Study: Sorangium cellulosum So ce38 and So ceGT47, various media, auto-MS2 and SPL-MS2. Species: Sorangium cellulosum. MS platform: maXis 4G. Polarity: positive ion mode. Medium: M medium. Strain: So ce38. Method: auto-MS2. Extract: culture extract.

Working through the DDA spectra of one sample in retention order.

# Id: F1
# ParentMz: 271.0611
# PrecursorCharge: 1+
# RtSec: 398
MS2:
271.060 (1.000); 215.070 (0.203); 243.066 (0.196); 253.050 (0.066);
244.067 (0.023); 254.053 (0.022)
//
The ion is C15H11O5+.
Annotated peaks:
- 215.070 C13H11O3+ (C2O2 lost)
- 243.066 C14H11O4+ (CO lost)
- 253.050 C15H9O4+ (H2O lost)
- 271.060 C15H11O5+ (precursor)

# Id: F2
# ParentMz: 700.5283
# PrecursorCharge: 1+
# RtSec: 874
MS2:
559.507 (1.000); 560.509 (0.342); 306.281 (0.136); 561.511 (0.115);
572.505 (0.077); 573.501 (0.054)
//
Ion C39H75NO7P+, likely [M+H]+ of C39H74NO7P; structure open. Likely class: Glycerophospholipids.
Annotated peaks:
- 306.281 C20H36NO+
- 559.507 C37H67O3+
- 572.505 C37H66NO3+
- 573.501 C34H70O4P+

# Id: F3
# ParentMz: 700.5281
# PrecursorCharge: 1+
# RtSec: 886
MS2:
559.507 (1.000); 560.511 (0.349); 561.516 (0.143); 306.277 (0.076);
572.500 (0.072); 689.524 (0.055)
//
The ion is C39H75NO7P+. Likely class: Glycerophospholipids.
Annotated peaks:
- 306.277 C20H36NO+
- 559.507 C37H67O3+
